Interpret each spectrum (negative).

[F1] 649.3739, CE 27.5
peak 61.9883 2.4 | peak 117.0347 26.4 C8H5O- | peak 119.0503 4.2 C8H7O- | peak 145.0295 100.0 C9H5O2- | peak 146.0329 3.5 | peak 163.0404 1.2 | peak 191.0563 1.2 | peak 487.3420 5.4 | peak 503.3384 1.2 | peak 649.3747 50.4 precursor
What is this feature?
C39H53O8-; most likely C39H54O8 as [M-H]-. No structure assigned.

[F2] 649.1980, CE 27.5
peak 59.0138 10.5 C2H3O2- | peak 69.8816 2.4 | peak 71.0138 4.6 C3H3O2- | peak 85.0295 5.3 C4H5O2- | peak 87.0087 1.7 | peak 89.0244 7.6 C3H5O3- | peak 93.0345 2.5 | peak 101.0246 3.9 | peak 113.0244 2.4 | peak 119.0351 2.9 | peak 127.0399 1.4 | peak 161.0240 1.5 | peak 191.0560 100.0 C7H11O6- | peak 192.0595 3.0 | peak 295.1031 35.3 C11H19O9- | peak 296.1074 2.1 | peak 353.0877 13.5 C16H17O9- | peak 354.0905 1.2
Annotation?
C27H37O18-; most likely C27H38O18 as [M-H]-. No structure assigned. Class: Organooxygen compounds.

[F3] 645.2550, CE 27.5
peak 59.0138 4.0 C2H3O2- | peak 61.9883 16.3 | peak 93.0347 8.6 C6H5O- | peak 96.9598 4.5 | peak 109.0297 4.2 C6H5O2- | peak 137.0243 22.4 C7H5O3- | peak 145.0298 3.5 | peak 147.0452 3.5 | peak 151.0401 4.5 C8H7O3- | peak 162.0324 3.3 | peak 163.0402 6.7 C9H7O3- | peak 165.0192 100.0 C8H5O4- | peak 175.0400 8.2 C10H7O3- | peak 176.0476 3.5 | peak 177.0558 5.2 C10H9O3- | peak 179.0349 22.3 C9H7O4- | peak 180.0428 58.3 C9H8O4-• | peak 181.0494 4.5 | peak 190.0634 9.0 | peak 191.0559 18.6 C7H11O6- | peak 191.0715 6.1 C11H11O3- | peak 193.0503 3.6 | peak 194.0581 13.1 C10H10O4-• | peak 195.0662 73.5 C10H11O4- | peak 205.0873 9.7 C12H13O3- | peak 207.0662 9.2 C11H11O4- | peak 208.0728 4.4 | peak 209.0815 4.0 C11H13O4- | peak 209.1180 7.5 C12H17O3- | peak 210.0531 12.0 C10H10O5-• | peak 225.0766 57.2 C11H13O5- | peak 389.1604 45.9 C21H25O7- | peak 390.1646 3.7 | peak 567.2231 47.5 C31H35O10- (C2H6O3 lost) | peak 568.2270 6.5 | peak 615.2410 8.3
Annotation?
Ion formula C33H41O13-; adduct and structure open.

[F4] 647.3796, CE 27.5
peak 59.0136 8.1 C2H3O2- | peak 61.9882 5.8 | peak 81.0344 5.9 C5H5O- | peak 83.0502 10.2 C5H7O- | peak 95.0500 7.2 C6H7O- | peak 97.0294 5.3 C5H5O2- | peak 107.0506 10.0 C7H7O- | peak 109.0657 5.2 C7H9O- | peak 125.0608 6.6 C7H9O2- | peak 125.0971 23.9 C8H13O- | peak 135.0817 12.3 C9H11O- | peak 151.0759 5.6 C9H11O2- | peak 153.0919 13.0 C9H13O2- | peak 163.1125 12.6 C11H15O- | peak 171.1023 9.5 C9H15O3- | peak 177.0552 5.8 C10H9O3- | peak 177.0912 5.3 | peak 185.1184 13.2 C10H17O3- | peak 191.0562 7.6 C7H11O6- | peak 191.1071 5.3 | peak 197.1184 19.8 C11H17O3- | peak 199.0974 6.2 C10H15O4- | peak 201.1124 5.7 | peak 207.1024 17.5 C12H15O3- | peak 209.1181 100.0 C12H17O3- | peak 225.1127 18.6 | peak 243.1232 5.1 | peak 261.1856 5.3 C17H25O2- | peak 287.1647 11.5 | peak 289.1808 16.5 C18H25O3- | peak 305.1756 91.3 C18H25O4- | peak 306.1797 9.4 | peak 307.1914 15.4 C18H27O4- | peak 309.2061 8.9 | peak 321.1695 10.6 | peak 323.1865 18.0 C18H27O5-
What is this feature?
Ion formula C36H55O10-; adduct and structure open.

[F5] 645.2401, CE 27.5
peak 59.0138 2.3 | peak 60.9929 1.5 | peak 69.0345 21.9 C4H5O- | peak 71.0137 1.5 | peak 79.0190 1.1 | peak 95.0499 2.5 | peak 96.9600 4.2 | peak 97.0294 100.0 C5H5O2- | peak 98.0328 1.9 | peak 105.0346 2.5 | peak 108.0216 2.1 | peak 113.0245 1.6 | peak 121.0295 4.5 C7H5O2- | peak 123.0452 44.4 C7H7O2- | peak 124.0485 1.4 | peak 149.0243 1.3 | peak 149.0608 3.1 | peak 167.0712 27.6 C9H11O3- | peak 168.0748 1.0 | peak 169.0144 1.4 | peak 191.0563 3.8 | peak 199.0974 3.2 | peak 243.0863 2.5 | peak 401.1445 7.9
Annotation?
Ion formula C29H41O16-; adduct and structure open.

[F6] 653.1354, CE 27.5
peak 59.0137 1.8 | peak 71.0137 1.4 | peak 85.0295 10.6 C4H5O2- | peak 87.0089 3.4 | peak 93.0346 8.4 C6H5O- | peak 96.9602 3.4 | peak 96.9697 2.2 | peak 111.0451 2.2 | peak 127.0400 2.9 | peak 143.0500 2.1 | peak 159.0450 2.6 | peak 171.0448 4.5 C11H7O2- | peak 173.0455 5.6 C7H9O5- | peak 182.0371 1.6 | peak 183.0449 15.4 C12H7O2- | peak 191.0560 100.0 C7H11O6- | peak 192.0591 3.1 | peak 198.0317 2.0 | peak 199.0399 22.4 C12H7O3- | peak 201.0556 7.6 C12H9O3- | peak 211.0398 23.3 C13H7O3- | peak 226.0267 2.7 | peak 227.0347 58.7 C13H7O4- | peak 228.0380 3.5 | peak 229.0147 3.6 | peak 229.0503 2.3 | peak 245.0454 2.8 | peak 255.0295 34.8 | peak 256.0327 2.3 | peak 273.0402 24.1 C14H9O6- | peak 447.0929 25.9 C21H19O11- | peak 448.0969 2.3 | peak 489.1046 2.2 | peak 491.0829 75.3 C22H19O13- | peak 492.0868 7.2 | peak 653.1345 6.8 precursor
Identity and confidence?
Ion formula probably C28H29O18-.

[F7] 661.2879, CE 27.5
peak 61.9881 8.9 | peak 96.9602 16.5 | peak 122.0611 41.5 C7H8NO- | peak 174.0557 8.2 C10H8NO2- | peak 191.0561 35.7 C7H11O6- | peak 213.1028 23.5 | peak 239.1194 21.0 C15H15N2O- | peak 241.1343 15.6 C15H17N2O- | peak 264.0902 11.1 C16H12N2O2-• | peak 265.0987 10.0 C16H13N2O2- | peak 279.1122 12.2 C14H17NO5-• | peak 285.1243 64.2 C16H17N2O3- | peak 292.0855 16.1 C17H12N2O3-• | peak 293.0919 8.9 | peak 307.1084 47.2 C18H15N2O3- | peak 308.1163 17.1 C18H16N2O3-• | peak 350.0894 13.4 C16H16NO8- | peak 351.0981 36.0 C19H15N2O5- | peak 370.1557 11.8 C23H20N3O2- | peak 398.1502 11.4 C21H22N2O6-• | peak 412.1657 13.3 C22H24N2O6-• | peak 413.1747 12.5 C25H23N3O3-• | peak 430.1727 11.9 C17H26N4O9-• | peak 492.1771 13.5 C26H26N3O7- | peak 506.1920 31.6 | peak 511.2349 8.2 | peak 535.2383 18.8 C34H33NO5-• | peak 538.2190 63.2 C28H32N3O8- | peak 553.2455 55.1 | peak 554.2444 10.1 C33H34N2O6-• | peak 585.2699 8.2 | peak 597.2346 57.2 C33H33N4O7- (C2H8O2 lost) | peak 598.2363 8.7 | peak 629.2615 100.0 C34H37N4O8- (CH4O lost) | peak 630.2667 15.1 | peak 661.2895 32.1 precursor
Best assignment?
C35H41N4O9-; most likely C35H42N4O9 as [M-H]-. No structure assigned.

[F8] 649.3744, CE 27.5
peak 117.0346 25.7 C8H5O- | peak 118.0381 1.1 | peak 119.0502 8.5 C8H7O- | peak 145.0295 100.0 C9H5O2- | peak 146.0329 4.1 | peak 163.0400 8.5 C9H7O3- | peak 191.0561 1.9 | peak 487.3419 1.3 | peak 587.3768 1.1 | peak 649.3748 60.7 precursor
Annotation?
C39H53O8-; most likely C39H54O8 as [M-H]-. No structure assigned.

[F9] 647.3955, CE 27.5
peak 61.9883 4.6 | peak 78.9589 1.3 | peak 83.0500 1.1 | peak 105.0344 2.3 C7H5O- | peak 110.9009 1.2 | peak 132.0219 8.4 | peak 133.0296 21.0 C8H5O2- | peak 134.0371 3.6 | peak 149.0610 2.3 C9H9O2- | peak 160.0166 34.7 | peak 161.0224 1.0 | peak 171.1023 1.3 | peak 175.0401 42.3 C10H7O3- | peak 176.0436 1.6 | peak 177.0197 4.8 C9H5O4- | peak 191.0563 1.4 | peak 242.0488 1.1 | peak 255.2320 1.5 | peak 309.2065 1.6 | peak 497.3278 1.6 | peak 632.3702 5.3 | peak 647.3947 100.0 precursor
What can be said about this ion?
Ion formula C40H55O7-; adduct and structure open. Class: Prenol lipids.

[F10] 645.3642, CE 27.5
peak 57.0344 2.2 | peak 59.0138 6.5 C2H3O2- | peak 61.9884 4.6 | peak 68.9983 2.2 | peak 71.0138 49.7 C3H3O2- | peak 72.9931 3.1 | peak 73.0294 2.1 | peak 75.0084 1.7 | peak 78.9590 6.7 | peak 78.9955 2.1 | peak 80.9985 2.2 | peak 83.0138 9.5 C4H3O2- | peak 85.0296 5.9 C4H5O2- | peak 87.0088 5.5 C3H3O3- | peak 93.0345 2.6 | peak 99.0088 25.6 C4H3O3- | peak 111.0090 19.5 C5H3O3- | peak 112.9880 72.7 C4HO4- | peak 115.0035 6.6 C4H3O4- | peak 124.9882 9.1 | peak 129.0192 4.9 C5H5O4- | peak 142.9986 100.0 C5H3O5- | peak 145.0143 6.0 C5H5O5- | peak 152.9953 3.4 | peak 171.1024 3.7 | peak 173.0090 95.1 C6H5O6- | peak 174.0122 3.6 | peak 191.0562 10.4 C7H11O6- | peak 389.3335 2.0 | peak 451.0385 2.1 | peak 471.3471 19.8 | peak 472.3513 3.0 | peak 585.3426 9.9 C34H49O8- (C2H4O2 lost) | peak 586.3461 3.2 | peak 645.3632 4.3 precursor
What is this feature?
C36H53O10-; most likely C36H54O10 as [M-H]-. No structure assigned. Class: Prenol lipids.

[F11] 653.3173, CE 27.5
peak 59.0138 17.6 C2H3O2- | peak 71.0138 12.4 C3H3O2- | peak 83.0503 8.2 C5H7O- | peak 89.0245 6.9 C3H5O3- | peak 97.0294 6.6 C5H5O2- | peak 101.0244 10.1 C4H5O3- | peak 109.0660 20.3 C7H9O- | peak 113.0246 5.0 C5H5O3- | peak 121.0662 4.6 C8H9O- | peak 125.0972 14.3 C8H13O- | peak 135.0817 5.5 C9H11O- | peak 163.1128 15.5 C11H15O- | peak 171.1027 19.1 C9H15O3- | peak 185.1182 10.3 C10H17O3- | peak 207.1024 54.9 C12H15O3- | peak 209.1181 100.0 C12H17O3- | peak 210.1217 4.6 | peak 217.1232 10.8 C14H17O2- | peak 221.1181 4.7 C13H17O3- | peak 225.1131 30.1 C12H17O4- | peak 231.1026 4.5 C14H15O3- | peak 235.0825 7.5 C9H15O7- | peak 235.1340 5.9 C14H19O3- | peak 245.1177 5.9 | peak 247.1334 8.3 | peak 249.1124 4.8 | peak 253.0928 10.3 C9H17O8- | peak 263.1285 11.0 C15H19O4- | peak 265.1447 7.1 C15H21O4- | peak 399.2175 16.7 C24H31O5- | peak 417.2279 17.7 C24H33O6- | peak 435.2370 4.5 | peak 461.2027 6.5 C21H33O11- | peak 635.3071 35.3 C33H47O12- (H2O lost) | peak 636.3095 7.1 | peak 653.3173 98.2 precursor
Which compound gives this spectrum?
C33H49O13-; most likely C33H50O13 as [M-H]-. No structure assigned.

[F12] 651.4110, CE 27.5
peak 59.0138 6.0 C2H3O2- | peak 61.9883 1.2 | peak 71.0138 7.7 C3H3O2- | peak 89.0244 9.3 C3H5O3- | peak 101.0244 4.3 C4H5O3- | peak 113.0245 2.2 | peak 119.0352 2.0 | peak 161.0458 1.1 | peak 179.0560 5.4 C6H11O6- | peak 297.1531 1.4 | peak 471.3476 100.0 C30H47O4- | peak 472.3508 13.9
What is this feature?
Ion formula C36H59O10-; adduct and structure open.

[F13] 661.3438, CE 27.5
peak 59.0138 53.2 C2H3O2- | peak 61.9883 11.2 | peak 71.0138 45.3 C3H3O2- | peak 78.9590 85.7 | peak 80.9650 5.9 | peak 85.0294 11.1 C4H5O2- | peak 87.0089 15.9 C3H3O3- | peak 89.0245 58.7 C3H5O3- | peak 96.9696 10.5 | peak 101.0244 24.4 C4H5O3- | peak 113.0245 22.3 C5H5O3- | peak 119.0348 20.4 C4H7O4- | peak 143.0345 11.7 C6H7O4- | peak 152.9956 38.4 | peak 161.0456 8.7 C6H9O5- | peak 179.0561 25.7 C6H11O6- | peak 191.0560 16.8 C7H11O6- | peak 209.1182 12.7 C12H17O3- | peak 210.1228 7.0 | peak 277.2173 100.0 C18H29O2- | peak 278.2196 8.0 | peak 296.2295 11.8 | peak 319.2247 7.1 | peak 323.0984 30.4 C12H19O10- | peak 341.1093 48.5 C12H21O11- | peak 367.6995 7.6 | peak 433.2275 9.0 | peak 517.2864 6.7 C22H45O13- | peak 519.6965 7.7 | peak 601.3190 8.3
Annotation?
Ion formula C32H53O14-; adduct and structure open.

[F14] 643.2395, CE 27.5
peak 61.9882 4.0 | peak 109.0294 3.4 | peak 125.0244 1.9 | peak 135.0453 1.7 | peak 137.0243 27.3 C7H5O3- | peak 150.0318 2.0 | peak 151.0037 5.1 | peak 151.0399 4.5 C8H7O3- | peak 164.0114 2.6 | peak 165.0192 100.0 C8H5O4- | peak 165.0551 3.5 | peak 166.0268 16.1 C8H6O4-• | peak 179.0349 22.8 C9H7O4- | peak 180.0427 55.2 C9H8O4-• | peak 181.0505 20.2 C9H9O4- | peak 187.0398 2.0 | peak 191.0557 6.8 C7H11O6- | peak 194.0578 4.5 | peak 195.0292 2.4 | peak 195.0661 73.7 C10H11O4- | peak 196.0697 2.9 | peak 205.0507 4.4 C11H9O4- | peak 210.0530 11.4 C10H10O5-• | peak 220.0735 3.0 | peak 225.0767 51.5 C11H13O5- | peak 226.0803 2.6 | peak 359.1136 2.7 | peak 387.1057 2.4 | peak 387.1483 6.2 | peak 402.1323 2.2 | peak 403.1389 1.9 | peak 417.1548 28.9 C22H25O8- | peak 418.1599 2.5 | peak 565.2032 2.6 | peak 595.2183 42.5 C32H35O11- (CH4O2 lost) | peak 596.2192 5.3
Annotation?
Ion formula C33H39O13-; adduct and structure open. Class: Furanoid lignans.

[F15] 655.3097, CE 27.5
peak 59.0138 4.3 C2H3O2- | peak 61.9882 3.3 | peak 71.0138 2.3 | peak 78.9590 81.7 O3P- | peak 81.0344 2.6 | peak 83.0503 6.6 C5H7O- | peak 89.0243 1.5 | peak 95.0503 1.7 | peak 96.9695 6.0 H2O4P- | peak 135.0815 1.5 | peak 136.0532 4.3 | peak 139.0400 4.4 C7H7O3- | peak 152.9958 49.5 C3H6O5P- | peak 161.0242 2.1 | peak 163.1126 5.1 C11H15O- | peak 165.0918 2.0 | peak 165.1283 2.8 | peak 171.1028 2.1 | peak 191.0556 2.0 | peak 191.1080 1.8 | peak 207.1026 2.4 | peak 209.1181 100.0 C12H17O3- | peak 210.1216 6.5 | peak 211.1332 2.8 | peak 227.1288 8.8 C12H19O4- | peak 363.1210 15.6 C15H24O8P- | peak 381.1313 4.7 C15H26O9P- | peak 395.1478 12.6 C16H28O9P- | peak 401.2318 1.8 | peak 413.1580 2.7 | peak 493.3102 3.0 | peak 591.2570 25.3 C27H44O12P- (C2H8O2 lost) | peak 592.2606 3.5 | peak 623.2833 33.6 C28H48O13P- (CH4O lost) | peak 624.2881 5.2 | peak 637.3214 4.1
Annotation?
C29H52O14P-; most likely C29H53O14P as [M-H]-. No structure assigned. Class: Glycerophospholipids.

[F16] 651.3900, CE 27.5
peak 59.0138 1.7 | peak 61.9883 1.3 | peak 78.9593 1.3 | peak 117.0346 22.3 C8H5O- | peak 119.0502 22.9 C8H7O- | peak 121.0296 69.6 C7H5O2- | peak 122.0328 1.7 | peak 135.0454 2.2 | peak 145.0295 100.0 C9H5O2- | peak 146.0330 3.6 | peak 163.0402 8.9 C9H7O3- | peak 181.0507 13.9 C9H9O4- | peak 191.0560 1.2 | peak 455.3166 1.2 | peak 467.3165 1.0 | peak 469.3329 5.2 C30H45O4- | peak 470.3327 1.3 | peak 487.3425 5.6 C30H47O5- | peak 513.3229 2.2 | peak 529.3572 1.1 | peak 633.3792 97.0 C39H53O7- (H2O lost) | peak 634.3829 16.8 | peak 651.3898 2.6 precursor
Which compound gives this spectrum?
C39H55O8-; most likely C39H56O8 as [M-H]-. No structure assigned.

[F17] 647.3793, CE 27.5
peak 59.0138 5.9 C2H3O2- | peak 61.9882 7.5 | peak 73.0293 5.5 C3H5O2- | peak 83.0503 8.5 C5H7O- | peak 87.0089 6.8 C3H3O3- | peak 95.0502 8.7 C6H7O- | peak 97.0659 7.8 C6H9O- | peak 107.0500 16.1 C7H7O- | peak 109.0656 6.0 C7H9O- | peak 123.0817 6.0 C8H11O- | peak 125.0605 6.8 C7H9O2- | peak 125.0970 16.6 C8H13O- | peak 135.0809 8.9 C9H11O- | peak 153.0923 12.8 C9H13O2- | peak 163.1127 9.5 C11H15O- | peak 171.1022 15.0 C9H15O3- | peak 176.0834 5.6 | peak 181.1230 5.4 C11H17O2- | peak 185.1180 12.0 C10H17O3- | peak 191.0561 8.3 C7H11O6- | peak 197.1182 22.2 C11H17O3- | peak 207.1025 14.3 C12H15O3- | peak 209.1181 91.7 C12H17O3- | peak 225.1134 17.5 C12H17O4- | peak 227.1284 5.8 C12H19O4- | peak 241.1080 20.0 C12H17O5- | peak 261.1851 5.9 | peak 279.1970 6.1 C17H27O3- | peak 287.1648 12.7 C18H23O3- | peak 289.1816 16.1 C18H25O3- | peak 305.1758 100.0 C18H25O4- | peak 306.1804 6.9 | peak 307.1912 14.3 C18H27O4- | peak 309.2066 9.2 C18H29O4- | peak 321.1711 5.4 C18H25O5- | peak 323.1859 37.2 C18H27O5-
Best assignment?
Ion formula C36H55O10-; adduct and structure open.

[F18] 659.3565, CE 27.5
peak 61.9883 1.3 | peak 78.9590 100.0 O3P- | peak 80.0265 1.3 | peak 81.0349 1.0 | peak 83.0503 4.2 C5H7O- | peak 96.9697 7.8 H2O4P- | peak 134.9852 1.2 | peak 152.9958 61.8 C3H6O5P- | peak 163.1132 4.0 C11H15O- | peak 165.1281 2.3 | peak 171.0063 1.7 | peak 191.0562 1.6 | peak 195.1388 6.7 C12H19O2- | peak 209.1181 62.5 C12H17O3- | peak 210.1213 3.3 | peak 227.1290 7.7 C12H19O4- | peak 277.2175 6.1 C18H29O2- | peak 295.2275 27.4 C18H31O3- | peak 296.2314 1.9 | peak 363.1212 37.1 C15H24O8P- | peak 364.1237 2.9 | peak 381.1325 8.8 C15H26O9P- | peak 431.2199 12.7 C21H36O7P- | peak 449.2318 3.6 | peak 659.3563 59.4 precursor
Annotation?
Ion formula C33H56O11P-; adduct and structure open. Class: Glycerophospholipids.

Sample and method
Species named by the depositors: Nyssa sinensis
Instrument: Q Exactive
Study: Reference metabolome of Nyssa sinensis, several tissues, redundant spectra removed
